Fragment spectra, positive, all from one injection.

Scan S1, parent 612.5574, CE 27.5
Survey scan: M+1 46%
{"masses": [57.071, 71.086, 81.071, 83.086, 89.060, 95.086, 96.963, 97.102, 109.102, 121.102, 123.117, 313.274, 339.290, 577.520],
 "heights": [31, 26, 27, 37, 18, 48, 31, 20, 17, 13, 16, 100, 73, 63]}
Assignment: DG 16:0_18:1, C37H70O5, [M+NH4]+; diacylglycerol by its class-specific fragments. It comes off at 1.6 min.
Peak assignments: 577.520 = C37H69O4+ (loss of H2O + NH3) | 313.274 = C19H37O3+ | 109.102 = C8H13+ | 97.102 = C7H13+ | 95.086 = C7H11+ | 83.086 = C6H11+ | 81.071 = C6H9+ | 71.086 = C5H11+ | 57.071 = C4H9+

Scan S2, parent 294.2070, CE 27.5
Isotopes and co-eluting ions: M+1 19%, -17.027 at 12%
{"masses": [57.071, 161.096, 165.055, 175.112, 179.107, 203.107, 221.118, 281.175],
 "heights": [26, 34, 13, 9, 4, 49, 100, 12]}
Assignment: Composition C17H28NO3+; not identified further. Class: Benzene and substituted derivatives. It comes off at 1.4 min.
Peak assignments: 221.118 = C13H17O3+ (loss of C4H11N) | 179.107 = C11H15O2+ | 175.112 = C12H15O+ | 165.055 = C9H9O3+ | 161.096 = C11H13O+ | 57.071 = C4H9+

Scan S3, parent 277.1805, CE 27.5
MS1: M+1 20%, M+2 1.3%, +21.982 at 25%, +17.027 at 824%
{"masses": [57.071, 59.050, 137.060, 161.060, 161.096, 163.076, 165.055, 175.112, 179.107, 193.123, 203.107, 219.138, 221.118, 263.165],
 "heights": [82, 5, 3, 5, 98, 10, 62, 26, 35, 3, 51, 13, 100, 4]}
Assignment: Composition C17H25O3+; not identified further. It comes off at 1.4 min.
Chance of each structure for C17H24O3 [M+H]+: CC(C)(C)C1=CC(=CC(=O)CO)C=C(C(C)(C)C)C1=O, p=0.10 | none of these, p=0.90
Peak assignments: 263.165 = C16H23O3+ (loss of CH2) | 221.118 = C13H17O3+ (loss of C4H8) | 219.138 = C14H19O2+ (loss of C3H6O) | 203.107 = C13H15O2+ (loss of C4H10O) | 179.107 = C11H15O2+ (loss of C6H10O) | 175.112 = C12H15O+ | 165.055 = C9H9O3+ | 163.076 = C10H11O2+ | 161.096 = C11H13O+ | 161.060 = C10H9O2+ | 59.050 = C3H7O+ | 57.071 = C4H9+

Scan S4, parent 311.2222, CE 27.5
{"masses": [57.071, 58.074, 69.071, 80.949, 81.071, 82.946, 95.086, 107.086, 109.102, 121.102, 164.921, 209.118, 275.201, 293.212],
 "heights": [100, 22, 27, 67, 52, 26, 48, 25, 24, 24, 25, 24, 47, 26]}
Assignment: Composition C18H31O4+; not identified further. It comes off at 1.2 min.
Peak assignments: 293.212 = C18H29O3+ (loss of H2O) | 275.201 = C18H27O2+ (loss of 2 H2O) | 209.118 = C12H17O3+ | 109.102 = C8H13+ | 107.086 = C8H11+ | 95.086 = C7H11+ | 81.071 = C6H9+ | 69.071 = C5H9+ | 57.071 = C4H9+

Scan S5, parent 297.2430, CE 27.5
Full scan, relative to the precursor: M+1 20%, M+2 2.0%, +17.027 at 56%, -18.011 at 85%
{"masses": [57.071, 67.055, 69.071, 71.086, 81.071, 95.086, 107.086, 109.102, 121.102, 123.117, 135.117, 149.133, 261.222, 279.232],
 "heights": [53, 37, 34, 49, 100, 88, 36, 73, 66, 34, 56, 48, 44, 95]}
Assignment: Composition C18H33O3+; not identified further. It comes off at 1.3 min.
Peak assignments: 279.232 = C18H31O2+ (loss of H2O) | 261.222 = C18H29O+ (loss of 2 H2O) | 109.102 = C8H13+ | 107.086 = C8H11+ | 95.086 = C7H11+ | 81.071 = C6H9+ | 71.086 = C5H11+ | 69.071 = C5H9+ | 67.055 = C5H7+ | 57.071 = C4H9+

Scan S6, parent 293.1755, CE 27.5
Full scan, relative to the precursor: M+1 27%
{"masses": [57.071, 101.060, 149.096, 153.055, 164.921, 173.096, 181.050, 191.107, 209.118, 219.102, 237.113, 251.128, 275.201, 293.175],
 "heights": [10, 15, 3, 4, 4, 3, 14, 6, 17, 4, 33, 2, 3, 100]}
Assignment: Composition C17H25O4+; not identified further. It comes off at 1.5 min.
Peak assignments: 293.175 = C17H25O4+ precursor | 251.128 = C14H19O4+ (loss of C3H6) | 237.113 = C13H17O4+ (loss of C4H8) | 219.102 = C13H15O3+ (loss of C4H10O) | 209.118 = C12H17O3+ (loss of C5H8O) | 191.107 = C12H15O2+ | 181.050 = C9H9O4+ | 173.096 = C12H13O+ | 153.055 = C8H9O3+ | 149.096 = C10H13O+ | 101.060 = C5H9O2+ | 57.071 = C4H9+

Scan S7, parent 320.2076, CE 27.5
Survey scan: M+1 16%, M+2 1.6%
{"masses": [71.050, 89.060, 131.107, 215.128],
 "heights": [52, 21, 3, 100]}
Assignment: Composition C15H30NO6+; not identified further. It comes off at 1.4 min.
Peak assignments: 215.128 = C11H19O4+ | 89.060 = C4H9O2+ | 71.050 = C4H7O+

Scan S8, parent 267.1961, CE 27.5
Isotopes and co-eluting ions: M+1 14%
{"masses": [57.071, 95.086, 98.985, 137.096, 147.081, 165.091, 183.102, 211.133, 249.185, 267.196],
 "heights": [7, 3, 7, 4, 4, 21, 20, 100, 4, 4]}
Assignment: Composition C16H27O3+; not identified further. It comes off at 1.5 min.
Peak assignments: 267.196 = C16H27O3+ precursor | 211.133 = C12H19O3+ (loss of C4H8) | 183.102 = C10H15O3+ (loss of C6H12) | 165.091 = C10H13O2+ | 57.071 = C4H9+

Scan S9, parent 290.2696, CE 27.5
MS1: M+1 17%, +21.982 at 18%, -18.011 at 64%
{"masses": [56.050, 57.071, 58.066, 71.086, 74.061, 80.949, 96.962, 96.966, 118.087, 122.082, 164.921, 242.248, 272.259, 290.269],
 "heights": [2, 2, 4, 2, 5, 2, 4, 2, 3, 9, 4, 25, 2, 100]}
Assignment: C16H36NO3+; most likely C16H35NO3 as [M+H]+. No structure assigned. Class: Organonitrogen compounds. It comes off at 1.3 min.
Chance of each structure for C16H35NO3 [M+H]+: N,N-bis(2-hydroxyethyl)dodecan-1-amine oxide, CCCCCCCCCCCC[N+]([O-])(CCO)CCO, p=0.49 | none of these, p=0.51
Peak assignments: 290.269 = C16H36NO3+ precursor | 242.248 = C15H32NO+ (loss of CH4O2) | 122.082 = C4H12NO3+ | 118.087 = C5H12NO2+ | 74.061 = C3H8NO+ | 71.086 = C5H11+ | 58.066 = C3H8N+ | 57.071 = C4H9+ | 56.050 = C3H6N+

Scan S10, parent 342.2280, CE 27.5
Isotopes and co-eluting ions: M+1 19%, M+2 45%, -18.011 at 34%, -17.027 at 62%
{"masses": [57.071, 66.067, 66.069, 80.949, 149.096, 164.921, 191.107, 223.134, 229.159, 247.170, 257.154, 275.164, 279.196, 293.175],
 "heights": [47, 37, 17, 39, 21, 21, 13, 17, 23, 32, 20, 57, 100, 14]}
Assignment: C18H32NO5+; most likely C18H28O5 as [M+NH4]+. No structure assigned. It comes off at 1.2 min.
Peak assignments: 293.175 = C17H25O4+ (loss of CH7NO) | 279.196 = C17H27O3+ (loss of CH5NO2) | 257.154 = C17H21O2+ (loss of CH11NO3) | 247.170 = C16H23O2+ (loss of C2H9NO3) | 229.159 = C16H21O+ | 223.134 = C13H19O3+ | 149.096 = C10H13O+ | 57.071 = C4H9+

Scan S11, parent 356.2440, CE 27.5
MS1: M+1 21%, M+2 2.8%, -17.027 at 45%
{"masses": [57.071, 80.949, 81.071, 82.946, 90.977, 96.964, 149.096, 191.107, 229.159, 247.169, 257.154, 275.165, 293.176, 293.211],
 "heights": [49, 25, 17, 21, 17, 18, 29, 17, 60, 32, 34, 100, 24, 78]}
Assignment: C19H34NO5+; most likely C19H30O5 as [M+NH4]+. No structure assigned. It comes off at 1.4 min.
Peak assignments: 293.176 = C17H25O4+ (loss of C2H9NO) | 275.165 = C17H23O3+ (loss of C2H11NO2) | 257.154 = C17H21O2+ (loss of C2H13NO3) | 229.159 = C16H21O+ | 191.107 = C12H15O2+ | 149.096 = C10H13O+ | 81.071 = C6H9+ | 57.071 = C4H9+

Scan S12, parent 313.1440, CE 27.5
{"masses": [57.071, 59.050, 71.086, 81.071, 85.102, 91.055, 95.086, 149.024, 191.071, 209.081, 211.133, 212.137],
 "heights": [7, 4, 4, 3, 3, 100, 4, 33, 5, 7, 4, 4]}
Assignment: Benzyl butyl phthalate, CCCCOC(=O)c1ccccc1C(=O)OCc1ccccc1 or a close isomer (C19H20O4, [M+H]+). Class: Benzene and substituted derivatives. It comes off at 1.6 min.
Chance of each structure for C19H20O4 [M+H]+: Benzyl butyl phthalate, CCCCOC(=O)c1ccccc1C(=O)OCc1ccccc1, p=0.91 | none of these, p=0.09
Peak assignments: 209.081 = C11H13O4+ | 191.071 = C11H11O3+ | 149.024 = C8H5O3+ | 95.086 = C7H11+ | 91.055 = C7H7+ | 59.050 = C3H7O+ | 57.071 = C4H9+

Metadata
Species: Homo sapiens
MS platform: Thermo Q Exactive Orbitrap
Study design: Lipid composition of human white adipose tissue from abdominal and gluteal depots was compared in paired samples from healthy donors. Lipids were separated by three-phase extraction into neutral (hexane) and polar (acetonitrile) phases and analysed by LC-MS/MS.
Run details: clinical group: healthy; extract: hexane phase (neutral lipids); material: adipose tissue; extraction phase: HEX; chromatography: Reversed phase; Thermo Accucore C18 (150 x 2.1mm,2.6um)
Dataset: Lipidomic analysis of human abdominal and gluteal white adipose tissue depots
